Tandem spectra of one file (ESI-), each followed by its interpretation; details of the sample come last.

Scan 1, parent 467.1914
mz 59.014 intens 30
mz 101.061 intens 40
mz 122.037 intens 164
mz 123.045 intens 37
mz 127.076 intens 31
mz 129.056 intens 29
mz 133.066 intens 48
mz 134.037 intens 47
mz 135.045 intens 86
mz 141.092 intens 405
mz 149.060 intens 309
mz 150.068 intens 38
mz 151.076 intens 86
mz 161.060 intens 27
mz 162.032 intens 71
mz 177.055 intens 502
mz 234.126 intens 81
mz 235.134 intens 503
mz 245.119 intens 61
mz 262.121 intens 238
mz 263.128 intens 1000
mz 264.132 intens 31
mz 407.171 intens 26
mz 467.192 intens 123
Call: Ion C23H31O10-, likely [M-H]- of C23H32O10; structure open. Confidence 0.99.
Peaks:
  467.192 C23H31O10- (precursor)
  263.128 C15H19O4-
  262.121 C15H18O4-•
  245.119 C15H17O3-
  235.134 C14H19O3-
  177.055 C10H9O3-
  151.076 C9H11O2-
  149.060 C9H9O2-
  141.092 C8H13O2-
  135.045 C8H7O2-
  133.066 C9H9O-
  122.037 C7H6O2-•

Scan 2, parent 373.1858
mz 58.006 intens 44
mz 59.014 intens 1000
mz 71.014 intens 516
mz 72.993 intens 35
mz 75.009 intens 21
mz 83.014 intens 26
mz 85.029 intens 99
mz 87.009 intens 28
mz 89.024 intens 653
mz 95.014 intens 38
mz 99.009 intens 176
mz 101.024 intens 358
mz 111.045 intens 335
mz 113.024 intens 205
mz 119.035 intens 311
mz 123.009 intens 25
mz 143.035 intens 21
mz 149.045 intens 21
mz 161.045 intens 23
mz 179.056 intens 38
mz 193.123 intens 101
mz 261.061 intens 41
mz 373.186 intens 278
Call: [M-H]- of 2-[2-[(Z)-pent-2-enyl]-3-[3,4,5-trihydroxy-6-(hydroxymethyl)oxan-2-yl]oxycyclopentyl]acetic acid (C18H30O8); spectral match. CCC=CCC1C(CC(=O)O)CCC1OC1OC(CO)C(O)C(O)C1O Isomers are not excluded. Compound class: Fatty Acyls. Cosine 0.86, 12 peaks.
Peaks:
  373.186 C18H29O8- (precursor)
  193.123 C12H17O2-
  143.035 C6H7O4-
  119.035 C4H7O4-
  113.024 C5H5O3-
  101.024 C4H5O3-
  95.014 C5H3O2-
  89.024 C3H5O3-
  87.009 C3H3O3-
  85.029 C4H5O2-
  83.014 C4H3O2-
  72.993 C2HO3-
  71.014 C3H3O2-
  59.014 C2H3O2-

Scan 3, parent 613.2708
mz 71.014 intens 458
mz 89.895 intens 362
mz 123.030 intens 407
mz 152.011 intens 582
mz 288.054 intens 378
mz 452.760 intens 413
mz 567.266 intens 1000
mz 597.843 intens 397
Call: Ion formula C26H45O16-; adduct and structure open. Another ion of the same compound would help confirm this. Confidence 0.98.
Peaks:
  567.266 C25H43O14- loss of CH2O2
  152.011 C7H4O4-•
  123.030 C3H7O5-
  71.014 C3H3O2-

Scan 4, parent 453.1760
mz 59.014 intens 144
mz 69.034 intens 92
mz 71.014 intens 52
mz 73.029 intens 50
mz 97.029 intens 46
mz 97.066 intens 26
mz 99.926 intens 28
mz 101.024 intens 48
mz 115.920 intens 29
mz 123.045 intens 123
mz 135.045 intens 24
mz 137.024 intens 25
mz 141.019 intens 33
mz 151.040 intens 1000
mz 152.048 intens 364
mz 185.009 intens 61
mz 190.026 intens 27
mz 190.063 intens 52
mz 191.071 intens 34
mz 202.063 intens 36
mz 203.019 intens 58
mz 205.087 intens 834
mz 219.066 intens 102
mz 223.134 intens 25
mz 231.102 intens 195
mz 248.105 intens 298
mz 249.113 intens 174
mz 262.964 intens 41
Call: Tentative composition C22H29O10-. Confidence 0.87.
Peaks:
  249.113 C14H17O4-
  248.105 C14H16O4-•
  231.102 C14H15O3-
  219.066 C12H11O4-
  205.087 C12H13O3-
  203.019 C7H7O7-
  185.009 C7H5O6-
  152.048 C8H8O3-•
  151.040 C8H7O3-
  123.045 C7H7O2-
  101.024 C4H5O3-
  97.029 C5H5O2-
  73.029 C3H5O2-
  71.014 C3H3O2-
  69.034 C4H5O-
  59.014 C2H3O2-

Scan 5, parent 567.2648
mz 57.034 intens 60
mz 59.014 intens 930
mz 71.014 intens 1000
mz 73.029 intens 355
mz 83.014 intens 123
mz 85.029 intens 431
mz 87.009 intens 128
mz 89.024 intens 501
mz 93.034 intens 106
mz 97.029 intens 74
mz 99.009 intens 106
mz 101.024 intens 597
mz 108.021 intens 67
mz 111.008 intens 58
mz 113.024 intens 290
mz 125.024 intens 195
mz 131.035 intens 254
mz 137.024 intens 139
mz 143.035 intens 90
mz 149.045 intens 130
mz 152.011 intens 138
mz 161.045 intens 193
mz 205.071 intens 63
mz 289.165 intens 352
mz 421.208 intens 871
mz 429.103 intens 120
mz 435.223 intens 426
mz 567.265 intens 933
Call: Ion formula C25H43O14-; adduct and structure open. Confidence 1.00. Possibly an in-source product of scan 3.
Peaks:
  567.265 C25H43O14- (precursor)
  435.223 C20H35O10-
  421.208 C19H33O10-
  289.165 C14H25O6-
  205.071 C8H13O6-
  161.045 C6H9O5-
  152.011 C7H4O4-•
  149.045 C5H9O5-
  143.035 C6H7O4-
  137.024 C7H5O3-
  131.035 C5H7O4-
  125.024 C6H5O3-
  113.024 C5H5O3-
  111.008 C5H3O3-
  101.024 C4H5O3-
  99.009 C4H3O3-
  97.029 C5H5O2-
  93.034 C6H5O-
  89.024 C3H5O3-
  87.009 C3H3O3-
  85.029 C4H5O2-
  83.014 C4H3O2-
  73.029 C3H5O2-
  71.014 C3H3O2-
  59.014 C2H3O2-
  57.034 C3H5O-

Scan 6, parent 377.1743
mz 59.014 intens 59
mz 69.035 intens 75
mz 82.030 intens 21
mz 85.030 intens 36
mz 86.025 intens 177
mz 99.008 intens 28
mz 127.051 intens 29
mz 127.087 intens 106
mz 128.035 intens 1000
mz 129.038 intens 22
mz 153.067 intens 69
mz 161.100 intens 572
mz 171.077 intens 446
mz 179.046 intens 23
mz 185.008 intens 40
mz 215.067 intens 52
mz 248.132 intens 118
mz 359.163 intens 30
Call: Ion C16H29N2O6S-, likely [M-H]- of C16H30N2O6S; structure open. Confidence 0.98.
Peaks:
  248.132 C11H22NO3S-
  215.067 C8H11N2O5-
  185.008 C7H5O6-
  171.077 C7H11N2O3-
  161.100 C8H17OS-
  153.067 C7H9N2O2-
  128.035 C5H6NO3-
  127.087 C6H11N2O-
  86.025 C3H4NO2-
  69.035 C4H5O-
  59.014 C2H3O2-

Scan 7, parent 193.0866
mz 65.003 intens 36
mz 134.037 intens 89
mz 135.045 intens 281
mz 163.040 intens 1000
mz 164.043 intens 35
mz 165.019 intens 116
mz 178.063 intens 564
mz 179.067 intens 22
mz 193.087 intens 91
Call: Ion formula C11H13O3-; adduct and structure open. Likely class: Phenols. Possibly formed in the source. Confidence 1.00.
Peaks:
  193.087 C11H13O3- (precursor)
  178.063 C10H10O3-•
  163.040 C9H7O3- loss of C2H6
  135.045 C8H7O2- loss of C3H6O

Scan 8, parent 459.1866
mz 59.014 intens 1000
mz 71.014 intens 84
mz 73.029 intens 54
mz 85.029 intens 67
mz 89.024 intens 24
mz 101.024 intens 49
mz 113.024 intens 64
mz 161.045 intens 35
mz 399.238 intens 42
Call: Ion C21H31O11-, likely [M-H]- of C21H32O11; structure open. Confidence 0.97.
Peaks:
  113.024 C5H5O3-
  101.024 C4H5O3-
  85.029 C4H5O2-
  73.029 C3H5O2-
  71.014 C3H3O2-
  59.014 C2H3O2-

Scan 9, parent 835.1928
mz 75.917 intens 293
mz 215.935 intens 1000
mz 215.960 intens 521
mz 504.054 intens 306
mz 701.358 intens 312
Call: No annotation.

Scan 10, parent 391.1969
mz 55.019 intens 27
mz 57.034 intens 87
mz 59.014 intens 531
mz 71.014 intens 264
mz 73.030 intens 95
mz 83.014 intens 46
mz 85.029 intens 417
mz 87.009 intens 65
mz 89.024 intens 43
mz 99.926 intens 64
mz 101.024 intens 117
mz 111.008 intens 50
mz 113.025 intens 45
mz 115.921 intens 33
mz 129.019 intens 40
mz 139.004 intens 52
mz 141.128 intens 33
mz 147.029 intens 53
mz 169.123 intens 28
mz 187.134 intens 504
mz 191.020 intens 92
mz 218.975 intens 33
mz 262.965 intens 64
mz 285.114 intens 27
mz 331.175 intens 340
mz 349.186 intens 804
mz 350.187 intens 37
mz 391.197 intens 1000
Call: Ion formula C18H31O9-; adduct and structure open. Confidence 1.00.
Peaks:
  391.197 C18H31O9- (precursor)
  349.186 C16H29O8- loss of C2H2O
  331.175 C16H27O7- loss of C2H4O2
  191.020 C6H7O7-
  187.134 C10H19O3-
  147.029 C5H7O5-
  141.128 C9H17O-
  129.019 C5H5O4-
  113.025 C5H5O3-
  111.008 C5H3O3-
  101.024 C4H5O3-
  89.024 C3H5O3-
  87.009 C3H3O3-
  85.029 C4H5O2-
  83.014 C4H3O2-
  73.030 C3H5O2-
  71.014 C3H3O2-
  59.014 C2H3O2-
  57.034 C3H5O-

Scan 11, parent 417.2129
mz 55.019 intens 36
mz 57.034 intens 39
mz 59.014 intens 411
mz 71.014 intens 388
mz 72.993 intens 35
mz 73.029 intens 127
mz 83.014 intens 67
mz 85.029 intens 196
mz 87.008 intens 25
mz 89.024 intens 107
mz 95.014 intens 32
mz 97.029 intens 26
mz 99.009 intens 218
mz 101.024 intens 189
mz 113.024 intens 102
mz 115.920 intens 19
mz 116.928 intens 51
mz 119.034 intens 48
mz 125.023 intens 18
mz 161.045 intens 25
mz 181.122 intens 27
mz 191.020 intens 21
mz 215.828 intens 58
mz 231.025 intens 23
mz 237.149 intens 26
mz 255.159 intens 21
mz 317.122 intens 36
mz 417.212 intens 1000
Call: Ion C20H33O9-, likely [M-H]- of C20H34O9; structure open. Confidence 0.94.
Peaks:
  417.212 C20H33O9- (precursor)
  255.159 C14H23O4-
  237.149 C14H21O3-
  191.020 C6H7O7-
  181.122 C11H17O2-
  161.045 C6H9O5-
  125.023 C6H5O3-
  119.034 C4H7O4-
  113.024 C5H5O3-
  101.024 C4H5O3-
  99.009 C4H3O3-
  97.029 C5H5O2-
  95.014 C5H3O2-
  89.024 C3H5O3-
  87.008 C3H3O3-
  85.029 C4H5O2-
  83.014 C4H3O2-
  73.029 C3H5O2-
  72.993 C2HO3-
  71.014 C3H3O2-
  59.014 C2H3O2-
  57.034 C3H5O-
  55.019 C3H3O-

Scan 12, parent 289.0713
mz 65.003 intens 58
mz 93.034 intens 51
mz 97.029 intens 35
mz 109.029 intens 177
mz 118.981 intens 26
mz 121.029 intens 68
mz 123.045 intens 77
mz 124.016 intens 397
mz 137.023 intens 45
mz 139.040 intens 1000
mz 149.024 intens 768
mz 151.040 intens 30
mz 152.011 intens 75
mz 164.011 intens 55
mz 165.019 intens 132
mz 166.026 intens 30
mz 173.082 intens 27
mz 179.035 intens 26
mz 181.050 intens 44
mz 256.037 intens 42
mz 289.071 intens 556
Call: Ion formula C15H13O6-; adduct and structure open. Confidence 1.00.
Peaks:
  289.071 C15H13O6- (precursor)
  181.050 C9H9O4-
  165.019 C8H5O4-
  149.024 C8H5O3-
  139.040 C7H7O3-
  137.023 C7H5O3-
  124.016 C6H4O3-•
  123.045 C7H7O2-
  121.029 C7H5O2-
  109.029 C6H5O2-
  93.034 C6H5O-
  65.003 C4HO-

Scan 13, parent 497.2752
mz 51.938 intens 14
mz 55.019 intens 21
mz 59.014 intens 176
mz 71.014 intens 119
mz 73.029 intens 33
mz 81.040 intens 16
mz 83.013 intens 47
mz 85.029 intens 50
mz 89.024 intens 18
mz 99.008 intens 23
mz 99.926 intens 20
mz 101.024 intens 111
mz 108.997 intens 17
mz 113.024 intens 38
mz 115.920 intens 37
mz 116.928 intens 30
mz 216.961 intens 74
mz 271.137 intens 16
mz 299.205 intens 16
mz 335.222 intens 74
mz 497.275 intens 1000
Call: Ion C26H41O9-, likely [M-H]- of C26H42O9; structure open. Likely class: Prenol lipids. Confidence 0.93.
Peaks:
  497.275 C26H41O9- (precursor)
  335.222 C20H31O4-
  113.024 C5H5O3-
  101.024 C4H5O3-
  99.008 C4H3O3-
  89.024 C3H5O3-
  85.029 C4H5O2-
  83.013 C4H3O2-
  73.029 C3H5O2-
  71.014 C3H3O2-
  59.014 C2H3O2-
  55.019 C3H3O-

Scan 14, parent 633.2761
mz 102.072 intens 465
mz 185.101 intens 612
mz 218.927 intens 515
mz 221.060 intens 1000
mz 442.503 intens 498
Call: No annotation.

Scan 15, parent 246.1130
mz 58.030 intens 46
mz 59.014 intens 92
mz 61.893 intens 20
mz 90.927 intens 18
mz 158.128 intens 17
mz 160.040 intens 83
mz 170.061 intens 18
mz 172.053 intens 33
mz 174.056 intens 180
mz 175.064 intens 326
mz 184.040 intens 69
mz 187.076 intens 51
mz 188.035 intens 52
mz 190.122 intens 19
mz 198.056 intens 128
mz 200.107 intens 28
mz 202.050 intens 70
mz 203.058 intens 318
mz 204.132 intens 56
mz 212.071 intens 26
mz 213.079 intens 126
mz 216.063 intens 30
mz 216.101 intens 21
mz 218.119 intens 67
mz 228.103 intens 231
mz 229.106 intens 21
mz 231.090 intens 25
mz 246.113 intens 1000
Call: Ion formula C14H16NO3-; adduct and structure open. Confidence 0.99.
Peaks:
  246.113 C14H16NO3- (precursor)
  228.103 C14H14NO2- loss of H2O
  218.119 C13H16NO2- loss of CO
  213.079 C13H11NO2-•
  212.071 C13H10NO2- loss of CH6O
  203.058 C11H9NO3-•
  202.050 C11H8NO3- loss of C3H8
  200.107 C13H14NO- loss of CH2O2
  198.056 C12H8NO2- loss of C2H8O
  188.035 C10H6NO3- loss of C4H10
  187.076 C12H11O2- loss of C2H5NO
  184.040 C11H6NO2- loss of C3H10O
  175.064 C10H9NO2-•
  174.056 C10H8NO2- loss of C4H8O
  172.053 C11H8O2-•
  170.061 C11H8NO- loss of C3H8O2
  160.040 C9H6NO2- loss of C5H10O
  59.014 C2H3O2-
  58.030 C2H4NO-

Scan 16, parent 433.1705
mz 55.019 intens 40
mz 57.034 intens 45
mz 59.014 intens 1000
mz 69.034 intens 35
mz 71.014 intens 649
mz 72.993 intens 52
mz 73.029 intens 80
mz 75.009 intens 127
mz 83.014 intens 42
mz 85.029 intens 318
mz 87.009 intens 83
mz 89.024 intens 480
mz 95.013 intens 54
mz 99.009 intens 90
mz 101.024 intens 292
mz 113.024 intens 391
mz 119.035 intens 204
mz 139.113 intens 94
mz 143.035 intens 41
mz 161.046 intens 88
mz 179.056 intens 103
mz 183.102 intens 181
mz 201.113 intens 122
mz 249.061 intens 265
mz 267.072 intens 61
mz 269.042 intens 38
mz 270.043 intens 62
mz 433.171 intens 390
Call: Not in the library, but it fragments like 2-(4-Methoxyphenyl)ethyl 6-O-alpha-L-arabinopyranosyl-beta-D-glucopyranoside (COc1ccc(CCOC2OC(COC3OCC(O)C(O)C3O)C(O)C(O)C2O)cc1) offset by -12.0000 = -C. 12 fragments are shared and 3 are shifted. Formula C19H30O11, [M-H]-. The formula is firmer than the structure. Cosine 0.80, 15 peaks.
Peaks:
  433.171 C19H29O11- (precursor)
  179.056 C6H11O6-
  119.035 C4H7O4-
  113.024 C5H5O3-
  101.024 C4H5O3-
  99.009 C4H3O3-
  95.013 C5H3O2-
  89.024 C3H5O3-
  87.009 C3H3O3-
  85.029 C4H5O2-
  83.014 C4H3O2-
  75.009 C2H3O3-
  73.029 C3H5O2-
  72.993 C2HO3-
  71.014 C3H3O2-
  69.034 C4H5O-
  59.014 C2H3O2-
  57.034 C3H5O-
  55.019 C3H3O-

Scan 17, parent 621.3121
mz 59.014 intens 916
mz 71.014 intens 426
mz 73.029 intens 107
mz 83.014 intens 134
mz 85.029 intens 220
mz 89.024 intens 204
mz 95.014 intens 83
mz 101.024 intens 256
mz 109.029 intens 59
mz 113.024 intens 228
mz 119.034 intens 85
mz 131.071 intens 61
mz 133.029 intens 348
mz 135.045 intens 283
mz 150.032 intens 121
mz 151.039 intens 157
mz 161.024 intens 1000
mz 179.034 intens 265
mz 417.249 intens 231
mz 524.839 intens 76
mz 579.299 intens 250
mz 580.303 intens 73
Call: Tentative composition C29H49O14-. Confidence 0.51.
Peaks:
  417.249 C21H37O8-
  179.034 C9H7O4-
  161.024 C9H5O3-
  151.039 C8H7O3-
  150.032 C8H6O3-•
  135.045 C8H7O2-
  133.029 C8H5O2-
  131.071 C6H11O3-
  119.034 C4H7O4-
  113.024 C5H5O3-
  109.029 C6H5O2-
  101.024 C4H5O3-
  95.014 C5H3O2-
  89.024 C3H5O3-
  85.029 C4H5O2-
  83.014 C4H3O2-
  73.029 C3H5O2-
  71.014 C3H3O2-
  59.014 C2H3O2-

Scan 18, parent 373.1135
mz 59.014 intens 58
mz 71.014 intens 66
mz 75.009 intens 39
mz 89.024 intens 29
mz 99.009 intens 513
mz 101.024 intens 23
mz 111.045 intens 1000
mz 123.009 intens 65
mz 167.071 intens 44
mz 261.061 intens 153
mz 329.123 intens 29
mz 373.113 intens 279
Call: Ion formula C16H21O10-; adduct and structure open. Likely class: Organooxygen compounds. Confidence 1.00.
Peaks:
  373.113 C16H21O10- (precursor)
  261.061 C10H13O8-
  167.071 C9H11O3-
  111.045 C6H7O2-
  99.009 C4H3O3-
  71.014 C3H3O2-
  59.014 C2H3O2-

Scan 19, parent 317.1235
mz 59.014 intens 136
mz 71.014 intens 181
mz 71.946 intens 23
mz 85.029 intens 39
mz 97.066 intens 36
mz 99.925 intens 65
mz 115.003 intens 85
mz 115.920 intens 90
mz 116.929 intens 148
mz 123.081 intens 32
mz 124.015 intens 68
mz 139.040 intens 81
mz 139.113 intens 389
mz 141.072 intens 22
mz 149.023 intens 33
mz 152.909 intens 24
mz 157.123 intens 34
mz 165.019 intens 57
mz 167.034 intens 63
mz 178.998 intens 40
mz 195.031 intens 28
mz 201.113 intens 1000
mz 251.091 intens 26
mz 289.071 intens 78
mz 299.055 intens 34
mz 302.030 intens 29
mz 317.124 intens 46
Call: Ion C14H21O8-, likely [M-H]- of C14H22O8; structure open. Confidence 0.93.
Chance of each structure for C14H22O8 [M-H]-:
  O=C(O)CCCCCCCCC(=O)OC(CC(=O)O)C(=O)O (in silico) (12%)
  none of these (88%)
Peaks:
  317.124 C14H21O8- (precursor)
  201.113 C10H17O4-
  167.034 C8H7O4-
  165.019 C8H5O4-
  139.113 C9H15O-
  139.040 C7H7O3-
  115.003 C4H3O4-
  71.014 C3H3O2-
  59.014 C2H3O2-

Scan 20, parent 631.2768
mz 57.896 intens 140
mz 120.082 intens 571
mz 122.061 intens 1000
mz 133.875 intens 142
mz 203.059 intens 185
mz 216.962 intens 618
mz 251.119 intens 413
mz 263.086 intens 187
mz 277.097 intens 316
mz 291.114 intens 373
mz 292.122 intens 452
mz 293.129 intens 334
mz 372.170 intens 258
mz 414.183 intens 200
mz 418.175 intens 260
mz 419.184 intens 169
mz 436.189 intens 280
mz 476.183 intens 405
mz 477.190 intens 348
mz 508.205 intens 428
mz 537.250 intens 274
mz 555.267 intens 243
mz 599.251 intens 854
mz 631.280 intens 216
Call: Ion C34H39N4O8-, likely [M-H]- of C34H40N4O8; structure open. Likely class: Tetrapyrroles and derivatives. Confidence 0.90.
Chance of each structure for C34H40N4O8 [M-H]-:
  C=CC1=C(C)C(Cc2[nH]c(C3c4[nH]c(CC5NC(=O)C(C)=C5CCO)c(C)c4C(=O)C3C(=O)OC)c(CCC(=O)O)c2C)NC1=O (8%)
  C=CC1=C(C)C(C(O)c2[nH]c(C3c4[nH]c(CC5NC(=O)C(C)=C5CC)c(C)c4C(=O)C3C(=O)OC)c(CCC(=O)O)c2C)NC1=O (in silico) (3%)
  none of these (89%)
Peaks:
  631.280 C34H39N4O8- (precursor)
  599.251 C33H35N4O7- loss of CH4O
  537.250 C32H33N4O4- loss of C2H6O4
  477.190 C28H29O7-
  476.183 C26H26N3O6-
  419.184 C24H25N3O4-•
  418.175 C21H26N2O7-•
  414.183 C27H26O4-•
  293.129 C18H17N2O2-
  292.122 C18H16N2O2-•
  291.114 C18H15N2O2-
  277.097 C17H13N2O2-
  263.086 C21H11-
  251.119 C16H15N2O-
  203.059 C11H9NO3-•
  122.061 C7H8NO-
  120.082 C8H10N-

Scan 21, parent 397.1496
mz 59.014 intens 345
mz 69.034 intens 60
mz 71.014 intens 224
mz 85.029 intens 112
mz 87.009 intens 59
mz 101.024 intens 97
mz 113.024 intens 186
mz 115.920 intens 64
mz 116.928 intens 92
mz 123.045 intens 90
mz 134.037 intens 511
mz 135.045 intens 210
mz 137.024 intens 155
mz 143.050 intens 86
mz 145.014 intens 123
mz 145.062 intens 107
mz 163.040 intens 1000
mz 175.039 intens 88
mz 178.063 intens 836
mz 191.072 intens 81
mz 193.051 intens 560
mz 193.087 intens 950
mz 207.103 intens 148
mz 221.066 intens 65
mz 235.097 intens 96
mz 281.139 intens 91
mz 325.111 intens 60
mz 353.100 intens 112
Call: Ion formula C19H25O9-; adduct and structure open. Confidence 0.93.
Peaks:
  281.139 C15H21O5-
  235.097 C13H15O4-
  221.066 C8H13O7-
  207.103 C12H15O3-
  193.087 C11H13O3-
  193.051 C10H9O4-
  191.072 C11H11O3-
  178.063 C10H10O3-•
  175.039 C10H7O3-
  163.040 C9H7O3-
  145.014 C5H5O5-
  143.050 C10H7O-
  137.024 C7H5O3-
  135.045 C8H7O2-
  134.037 C8H6O2-•
  123.045 C7H7O2-
  113.024 C5H5O3-
  101.024 C4H5O3-
  87.009 C3H3O3-
  85.029 C4H5O2-
  71.014 C3H3O2-
  69.034 C4H5O-
  59.014 C2H3O2-

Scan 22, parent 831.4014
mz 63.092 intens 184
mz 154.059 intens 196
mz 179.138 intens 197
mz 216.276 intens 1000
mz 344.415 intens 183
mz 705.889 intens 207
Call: No confident match or formula.
